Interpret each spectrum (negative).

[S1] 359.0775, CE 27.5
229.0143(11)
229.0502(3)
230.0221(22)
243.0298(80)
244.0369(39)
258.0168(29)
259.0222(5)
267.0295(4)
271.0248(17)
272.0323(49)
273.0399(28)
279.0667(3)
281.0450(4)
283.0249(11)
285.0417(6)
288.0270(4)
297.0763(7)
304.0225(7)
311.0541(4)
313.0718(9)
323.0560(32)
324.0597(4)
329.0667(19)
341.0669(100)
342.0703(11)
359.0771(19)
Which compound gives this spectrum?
Composition C18H15O8-; not identified further. (p = 1.00).
Fragment ions: 359.0771 C18H15O8- precursor | 341.0669 C18H13O7- (H2O lost) | 329.0667 C17H13O7- (CH2O lost) | 323.0560 C18H11O6- (2 H2O lost) | 313.0718 C17H13O6- (CH2O2 lost) | 297.0763 C17H13O5- (CH2O3 lost) | 285.0417 C15H9O6- (C3H6O2 lost) | 273.0399 C14H9O6- (C4H6O2 lost) | 272.0323 C14H8O6-• | 243.0298 C13H7O5- (C5H8O3 lost)

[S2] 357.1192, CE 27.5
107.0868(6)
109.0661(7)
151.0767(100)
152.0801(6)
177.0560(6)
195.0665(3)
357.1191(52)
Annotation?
C16H21O9-; most likely C16H22O9 as [M-H]-. No structure assigned. (p = 0.92).
Structure candidates for C16H22O9 [M-H]-, most likely first: COc1ccc(CCC(=O)O)c(OC2OC(CO)C(O)C(O)C2O)c1, p=0.08 | CCCc1cc(O)cc(OC2OC(O)C(O)C(O)C2CO)c1C(=O)O, p=0.05 | not listed, p=0.87
Fragment ions: 357.1191 C16H21O9- precursor | 177.0560 C10H9O3- (C6H12O6 lost) | 151.0767 C9H11O2- | 109.0661 C7H9O- | 107.0868 C8H11-

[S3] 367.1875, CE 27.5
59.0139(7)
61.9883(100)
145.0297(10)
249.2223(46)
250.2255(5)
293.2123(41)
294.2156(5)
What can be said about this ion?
Unassigned.

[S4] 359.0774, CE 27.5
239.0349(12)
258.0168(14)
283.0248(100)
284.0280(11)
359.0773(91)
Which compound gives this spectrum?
Composition C18H15O8-; not identified further. Likely class: Benzopyrans. (p = 1.00).

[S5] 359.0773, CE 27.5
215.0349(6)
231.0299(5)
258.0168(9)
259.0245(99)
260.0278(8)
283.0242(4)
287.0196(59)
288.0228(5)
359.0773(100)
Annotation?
Composition C18H15O8-; not identified further. Likely class: Benzopyrans. (p = 1.00).
Fragment ions: 359.0773 C18H15O8- precursor | 259.0245 C13H7O6- (C5H8O2 lost) | 231.0299 C12H7O5- (C6H8O3 lost) | 215.0349 C12H7O4- (C6H8O4 lost)

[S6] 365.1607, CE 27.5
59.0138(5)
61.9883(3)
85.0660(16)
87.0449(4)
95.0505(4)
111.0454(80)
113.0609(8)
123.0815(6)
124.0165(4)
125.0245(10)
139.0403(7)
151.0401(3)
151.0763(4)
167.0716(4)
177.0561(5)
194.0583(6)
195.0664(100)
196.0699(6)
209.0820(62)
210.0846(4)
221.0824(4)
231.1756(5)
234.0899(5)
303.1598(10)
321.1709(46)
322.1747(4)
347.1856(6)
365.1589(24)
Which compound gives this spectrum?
C19H25O7-; most likely C19H26O7 as [M-H]-. No structure assigned. (p = 0.94).
Fragment ions: 365.1589 C19H25O7- precursor | 321.1709 C18H25O5- (CO2 lost) | 303.1598 C18H23O4- (CH2O3 lost) | 231.1756 C16H23O- (C3H2O6 lost) | 221.0824 C12H13O4- (C7H12O3 lost) | 209.0820 C11H13O4- (C8H12O3 lost) | 195.0664 C10H11O4- (C9H14O3 lost) | 177.0561 C10H9O3- (C9H16O4 lost) | 139.0403 C7H7O3- | 125.0245 C6H5O3- | 123.0815 C8H11O- | 113.0609 C6H9O2- | 111.0454 C6H7O2- | 85.0660 C5H9O- | 59.0138 C2H3O2-

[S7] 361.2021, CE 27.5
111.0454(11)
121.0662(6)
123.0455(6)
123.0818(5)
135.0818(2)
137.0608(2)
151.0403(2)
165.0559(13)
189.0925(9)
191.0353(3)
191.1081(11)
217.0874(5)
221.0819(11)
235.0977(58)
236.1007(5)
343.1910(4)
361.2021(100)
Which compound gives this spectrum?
Composition C21H29O5-; not identified further. (p = 1.00).
Fragment ions: 361.2021 C21H29O5- precursor | 343.1910 C21H27O4- (H2O lost) | 235.0977 C13H15O4- (C8H14O lost) | 221.0819 C12H13O4- (C9H16O lost) | 217.0874 C13H13O3- (C8H16O2 lost) | 191.1081 C12H15O2- (C9H14O3 lost) | 191.0353 C10H7O4- (C11H22O lost) | 189.0925 C12H13O2- (C9H16O3 lost) | 165.0559 C9H9O3- (C12H20O2 lost) | 151.0403 C8H7O3- | 137.0608 C8H9O2- | 135.0818 C9H11O- | 123.0818 C8H11O- | 123.0455 C7H7O2- | 121.0662 C8H9O- | 111.0454 C6H7O2-

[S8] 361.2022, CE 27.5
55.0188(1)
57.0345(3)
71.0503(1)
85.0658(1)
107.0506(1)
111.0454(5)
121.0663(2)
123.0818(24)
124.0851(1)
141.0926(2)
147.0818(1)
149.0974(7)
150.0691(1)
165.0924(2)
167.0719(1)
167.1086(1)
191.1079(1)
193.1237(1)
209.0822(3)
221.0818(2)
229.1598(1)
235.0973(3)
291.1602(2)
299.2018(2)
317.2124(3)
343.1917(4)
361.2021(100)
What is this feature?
Composition C21H29O5-; not identified further. (p = 1.00).
Fragment ions: 361.2021 C21H29O5- precursor | 343.1917 C21H27O4- (H2O lost) | 317.2124 C20H29O3- (CO2 lost) | 299.2018 C20H27O2- (CH2O3 lost) | 291.1602 C17H23O4- (C4H6O lost) | 235.0973 C13H15O4- (C8H14O lost) | 221.0818 C12H13O4- (C9H16O lost) | 209.0822 C11H13O4- (C10H16O lost) | 193.1237 C12H17O2- (C9H12O3 lost) | 191.1079 C12H15O2- (C9H14O3 lost) | 167.1086 C10H15O2- (C11H14O3 lost) | 165.0924 C10H13O2- (C11H16O3 lost) | 149.0974 C10H13O- | 141.0926 C8H13O2- | 123.0818 C8H11O- | 121.0663 C8H9O- | 111.0454 C6H7O2- | 107.0506 C7H7O- | 85.0658 C5H9O- | 71.0503 C4H7O- | 57.0345 C3H5O-

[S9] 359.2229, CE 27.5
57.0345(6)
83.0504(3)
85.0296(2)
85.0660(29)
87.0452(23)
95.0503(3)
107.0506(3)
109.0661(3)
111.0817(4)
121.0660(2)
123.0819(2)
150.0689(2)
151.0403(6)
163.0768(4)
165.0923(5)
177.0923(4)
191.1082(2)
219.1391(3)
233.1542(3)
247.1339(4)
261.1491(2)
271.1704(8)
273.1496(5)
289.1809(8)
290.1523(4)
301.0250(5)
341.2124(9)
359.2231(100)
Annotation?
C22H31O4-; most likely C22H32O4 as [M-H]-. No structure assigned. (p = 0.99).
Fragment ions: 359.2231 C22H31O4- precursor | 341.2124 C22H29O3- (H2O lost) | 290.1523 C17H22O4-• | 289.1809 C18H25O3- (C4H6O lost) | 273.1496 C17H21O3- (C5H10O lost) | 271.1704 C18H23O2- (C4H8O2 lost) | 261.1491 C16H21O3- (C6H10O lost) | 247.1339 C15H19O3- (C7H12O lost) | 233.1542 C15H21O2- (C7H10O2 lost) | 219.1391 C14H19O2- (C8H12O2 lost) | 191.1082 C12H15O2- (C10H16O2 lost) | 177.0923 C11H13O2- (C11H18O2 lost) | 165.0923 C10H13O2- (C12H18O2 lost) | 163.0768 C10H11O2- (C12H20O2 lost) | 151.0403 C8H7O3- | 123.0819 C8H11O- | 121.0660 C8H9O- | 111.0817 C7H11O- | 109.0661 C7H9O- | 107.0506 C7H7O- | 95.0503 C6H7O- | 87.0452 C4H7O2- | 85.0660 C5H9O- | 85.0296 C4H5O2- | 83.0504 C5H7O- | 57.0345 C3H5O-

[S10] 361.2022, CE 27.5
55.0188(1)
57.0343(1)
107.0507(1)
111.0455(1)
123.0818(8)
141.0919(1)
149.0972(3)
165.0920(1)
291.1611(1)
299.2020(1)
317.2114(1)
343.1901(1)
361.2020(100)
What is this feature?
Composition C21H29O5-; not identified further. (p = 1.00).
Fragment ions: 361.2020 C21H29O5- precursor | 317.2114 C20H29O3- (CO2 lost) | 299.2020 C20H27O2- (CH2O3 lost) | 291.1611 C17H23O4- (C4H6O lost) | 165.0920 C10H13O2- (C11H16O3 lost) | 149.0972 C10H13O- | 141.0919 C8H13O2- | 123.0818 C8H11O- | 111.0455 C6H7O2- | 107.0507 C7H7O- | 57.0343 C3H5O- | 55.0188 C3H3O-

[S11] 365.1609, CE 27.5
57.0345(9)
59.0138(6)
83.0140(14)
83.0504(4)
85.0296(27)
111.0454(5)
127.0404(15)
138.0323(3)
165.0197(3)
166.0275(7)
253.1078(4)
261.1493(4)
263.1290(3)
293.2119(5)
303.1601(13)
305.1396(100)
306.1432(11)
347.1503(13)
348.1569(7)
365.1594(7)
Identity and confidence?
Composition C19H25O7-; not identified further. (p = 0.99).
Fragment ions: 365.1594 C19H25O7- precursor | 347.1503 C19H23O6- (H2O lost) | 305.1396 C17H21O5- (C2H4O2 lost) | 303.1601 C18H23O4- (CH2O3 lost) | 253.1078 C13H17O5- (C6H8O2 lost) | 127.0404 C6H7O3- | 111.0454 C6H7O2- | 85.0296 C4H5O2- | 83.0504 C5H7O- | 83.0140 C4H3O2- | 59.0138 C2H3O2- | 57.0345 C3H5O-

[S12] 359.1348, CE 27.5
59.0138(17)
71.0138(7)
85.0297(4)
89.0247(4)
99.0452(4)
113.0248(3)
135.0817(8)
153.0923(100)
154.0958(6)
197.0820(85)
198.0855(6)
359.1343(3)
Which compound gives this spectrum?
C16H23O9-; most likely C16H24O9 as [M-H]-. No structure assigned. (p = 0.99).
Fragment ions: 359.1343 C16H23O9- precursor | 197.0820 C10H13O4- (C6H10O5 lost) | 153.0923 C9H13O2- | 135.0817 C9H11O- | 71.0138 C3H3O2- | 59.0138 C2H3O2-

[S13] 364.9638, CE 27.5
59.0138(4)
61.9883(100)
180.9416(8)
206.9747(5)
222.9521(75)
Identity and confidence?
Unknown.

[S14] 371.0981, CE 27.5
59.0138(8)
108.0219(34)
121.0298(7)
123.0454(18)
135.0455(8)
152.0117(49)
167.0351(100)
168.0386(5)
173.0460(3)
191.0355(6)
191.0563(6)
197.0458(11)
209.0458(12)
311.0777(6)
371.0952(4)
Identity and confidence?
C16H19O10-; most likely C16H20O10 as [M-H]-. No structure assigned. Likely class: Tannins. (p = 0.96).
Structure candidates for C16H20O10 [M-H]-, most likely first: COc1cc(C(=O)O)ccc1OC1OC(COC(C)=O)C(O)C(O)C1O (in silico), p=0.12 | not listed, p=0.88
Fragment ions: 371.0952 C16H19O10- precursor | 311.0777 C14H15O8- (C2H4O2 lost) | 209.0458 C10H9O5- (C6H10O5 lost) | 197.0458 C9H9O5- (C7H10O5 lost) | 191.0563 C7H11O6- (C9H8O4 lost) | 191.0355 C10H7O4- (C6H12O6 lost) | 167.0351 C8H7O4- | 152.0117 C7H4O4-• | 135.0455 C8H7O2- | 123.0454 C7H7O2- | 121.0298 C7H5O2- | 108.0219 C6H4O2-• | 59.0138 C2H3O2-

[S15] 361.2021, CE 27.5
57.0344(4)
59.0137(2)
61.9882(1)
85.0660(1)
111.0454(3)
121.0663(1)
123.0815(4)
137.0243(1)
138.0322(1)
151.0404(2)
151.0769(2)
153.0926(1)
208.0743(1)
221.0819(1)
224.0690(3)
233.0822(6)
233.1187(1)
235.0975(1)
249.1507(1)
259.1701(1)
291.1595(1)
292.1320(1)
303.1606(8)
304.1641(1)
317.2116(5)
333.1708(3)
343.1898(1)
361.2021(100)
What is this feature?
Composition C21H29O5-; not identified further. (p = 1.00).
Fragment ions: 361.2021 C21H29O5- precursor | 333.1708 C19H25O5- (C2H4 lost) | 317.2116 C20H29O3- (CO2 lost) | 303.1606 C18H23O4- (C3H6O lost) | 292.1320 C16H20O5-• | 291.1595 C17H23O4- (C4H6O lost) | 259.1701 C17H23O2- (C4H6O3 lost) | 249.1507 C15H21O3- (C6H8O2 lost) | 235.0975 C13H15O4- (C8H14O lost) | 233.1187 C14H17O3- (C7H12O2 lost) | 233.0822 C13H13O4- (C8H16O lost) | 224.0690 C11H12O5-• | 221.0819 C12H13O4- (C9H16O lost) | 208.0743 C11H12O4-• | 153.0926 C9H13O2- | 151.0769 C9H11O2- | 151.0404 C8H7O3- | 138.0322 C7H6O3-• | 137.0243 C7H5O3- | 123.0815 C8H11O- | 121.0663 C8H9O- | 111.0454 C6H7O2- | 85.0660 C5H9O- | 59.0137 C2H3O2- | 57.0344 C3H5O-

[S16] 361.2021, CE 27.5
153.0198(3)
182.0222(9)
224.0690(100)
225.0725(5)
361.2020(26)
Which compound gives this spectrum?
Composition C21H29O5-; not identified further. Likely class: Organooxygen compounds. (p = 1.00).
Fragment ions: 361.2020 C21H29O5- precursor | 224.0690 C11H12O5-•

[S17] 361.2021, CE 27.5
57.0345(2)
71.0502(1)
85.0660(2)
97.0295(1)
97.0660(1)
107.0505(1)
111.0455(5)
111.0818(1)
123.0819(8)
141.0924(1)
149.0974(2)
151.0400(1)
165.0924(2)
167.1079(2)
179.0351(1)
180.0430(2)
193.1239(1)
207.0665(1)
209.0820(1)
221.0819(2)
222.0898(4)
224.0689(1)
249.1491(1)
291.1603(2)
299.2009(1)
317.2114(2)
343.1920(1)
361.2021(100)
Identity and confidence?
Composition C21H29O5-; not identified further. (p = 1.00).
Fragment ions: 361.2021 C21H29O5- precursor | 343.1920 C21H27O4- (H2O lost) | 317.2114 C20H29O3- (CO2 lost) | 299.2009 C20H27O2- (CH2O3 lost) | 291.1603 C17H23O4- (C4H6O lost) | 249.1491 C15H21O3- (C6H8O2 lost) | 222.0898 C12H14O4-• | 221.0819 C12H13O4- (C9H16O lost) | 209.0820 C11H13O4- (C10H16O lost) | 207.0665 C11H11O4- (C10H18O lost) | 193.1239 C12H17O2- (C9H12O3 lost) | 180.0430 C9H8O4-• | 179.0351 C9H7O4- (C12H22O lost) | 167.1079 C10H15O2- (C11H14O3 lost) | 165.0924 C10H13O2- (C11H16O3 lost) | 151.0400 C8H7O3- | 149.0974 C10H13O- | 141.0924 C8H13O2- | 123.0819 C8H11O- | 111.0818 C7H11O- | 111.0455 C6H7O2- | 107.0505 C7H7O- | 97.0660 C6H9O- | 97.0295 C5H5O2- | 85.0660 C5H9O- | 71.0502 C4H7O- | 57.0345 C3H5O-

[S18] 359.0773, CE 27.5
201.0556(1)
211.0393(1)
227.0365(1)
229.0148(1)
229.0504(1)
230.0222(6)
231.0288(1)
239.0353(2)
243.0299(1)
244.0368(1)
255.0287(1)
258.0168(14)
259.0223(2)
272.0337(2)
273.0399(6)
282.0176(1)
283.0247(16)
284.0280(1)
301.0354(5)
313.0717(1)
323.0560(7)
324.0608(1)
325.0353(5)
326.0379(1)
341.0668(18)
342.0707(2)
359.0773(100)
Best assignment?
Composition C18H15O8-; not identified further. Likely class: Benzopyrans. (p = 1.00).
Fragment ions: 359.0773 C18H15O8- precursor | 341.0668 C18H13O7- (H2O lost) | 325.0353 C17H9O7- (CH6O lost) | 323.0560 C18H11O6- (2 H2O lost) | 313.0717 C17H13O6- (CH2O2 lost) | 301.0354 C15H9O7- (C3H6O lost) | 273.0399 C14H9O6- (C4H6O2 lost) | 229.0504 C13H9O4- (C5H6O4 lost)

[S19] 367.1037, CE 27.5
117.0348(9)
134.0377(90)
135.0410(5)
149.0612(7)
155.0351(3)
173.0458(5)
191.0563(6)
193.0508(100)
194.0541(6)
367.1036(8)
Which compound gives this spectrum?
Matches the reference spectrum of 3-O-Feruloylquinic acid. Formula C17H20O9, ion [M-H]-, structure COc1cc(C=CC(=O)OC2CC(O)(C(=O)O)CC(O)C2O)ccc1O. Belongs to Organic oxygen compounds > Organooxygen compounds.
Fragment ions: 367.1036 C17H19O9- precursor | 193.0508 C10H9O4- (*OC(=O)C=Cc1ccc(O)c(OC)c1) | 191.0563 C7H11O6- quinate | 173.0458 C7H9O5- (*C1CC(O)(C(=O)O)CC(O)C1O) | 155.0351 C7H7O4- | 149.0612 C9H9O2- (*C=Cc1ccc(O)c(OC)c1) | 134.0377 C8H6O2-• | 117.0348 C8H5O-

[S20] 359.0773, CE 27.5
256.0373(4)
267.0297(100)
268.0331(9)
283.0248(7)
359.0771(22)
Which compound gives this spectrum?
Composition C18H15O8-; not identified further. (p = 0.96).

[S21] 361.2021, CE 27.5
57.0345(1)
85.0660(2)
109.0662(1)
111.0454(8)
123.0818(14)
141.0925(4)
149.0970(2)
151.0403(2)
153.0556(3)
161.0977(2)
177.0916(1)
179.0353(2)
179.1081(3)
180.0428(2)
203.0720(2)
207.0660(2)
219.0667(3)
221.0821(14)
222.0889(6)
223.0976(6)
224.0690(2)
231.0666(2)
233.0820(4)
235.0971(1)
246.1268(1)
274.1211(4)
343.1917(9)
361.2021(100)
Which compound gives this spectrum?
Composition C21H29O5-; not identified further. (p = 1.00).
Fragment ions: 361.2021 C21H29O5- precursor | 343.1917 C21H27O4- (H2O lost) | 274.1211 C16H18O4-• | 246.1268 C15H18O3-• | 235.0971 C13H15O4- (C8H14O lost) | 233.0820 C13H13O4- (C8H16O lost) | 231.0666 C13H11O4- (C8H18O lost) | 224.0690 C11H12O5-• | 223.0976 C12H15O4- (C9H14O lost) | 221.0821 C12H13O4- (C9H16O lost) | 219.0667 C12H11O4- (C9H18O lost) | 207.0660 C11H11O4- (C10H18O lost) | 203.0720 C12H11O3- (C9H18O2 lost) | 180.0428 C9H8O4-• | 179.1081 C11H15O2- (C10H14O3 lost) | 179.0353 C9H7O4- (C12H22O lost) | 177.0916 C11H13O2- (C10H16O3 lost) | 161.0977 C11H13O- | 153.0556 C8H9O3- | 151.0403 C8H7O3- | 149.0970 C10H13O- | 141.0925 C8H13O2- | 123.0818 C8H11O- | 111.0454 C6H7O2- | 109.0662 C7H9O- | 85.0660 C5H9O- | 57.0345 C3H5O-

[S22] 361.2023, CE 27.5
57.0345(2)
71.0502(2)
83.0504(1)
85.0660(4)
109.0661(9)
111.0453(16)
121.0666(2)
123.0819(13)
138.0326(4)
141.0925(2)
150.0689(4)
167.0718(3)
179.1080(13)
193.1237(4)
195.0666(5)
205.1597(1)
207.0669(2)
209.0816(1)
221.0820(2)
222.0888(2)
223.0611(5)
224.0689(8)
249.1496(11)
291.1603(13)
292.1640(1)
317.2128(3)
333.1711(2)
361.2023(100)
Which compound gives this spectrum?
Composition C21H29O5-; not identified further. (p = 0.99).
Fragment ions: 361.2023 C21H29O5- precursor | 333.1711 C19H25O5- (C2H4 lost) | 317.2128 C20H29O3- (CO2 lost) | 291.1603 C17H23O4- (C4H6O lost) | 249.1496 C15H21O3- (C6H8O2 lost) | 224.0689 C11H12O5-• | 223.0611 C11H11O5- (C10H18 lost) | 221.0820 C12H13O4- (C9H16O lost) | 209.0816 C11H13O4- (C10H16O lost) | 207.0669 C11H11O4- (C10H18O lost) | 205.1597 C14H21O- (C7H8O4 lost) | 195.0666 C10H11O4- (C11H18O lost) | 193.1237 C12H17O2- (C9H12O3 lost) | 179.1080 C11H15O2- (C10H14O3 lost) | 167.0718 C9H11O3- (C12H18O2 lost) | 150.0689 C9H10O2-• | 141.0925 C8H13O2- | 138.0326 C7H6O3-• | 123.0819 C8H11O- | 121.0666 C8H9O- | 111.0453 C6H7O2- | 109.0661 C7H9O- | 85.0660 C5H9O- | 83.0504 C5H7O- | 71.0502 C4H7O- | 57.0345 C3H5O-

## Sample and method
Source given for the study: Hypericum longistylum
MS platform: Q Exactive
Project: Reference metabolome of Hypericum longistylum, several tissues, redundant spectra removed
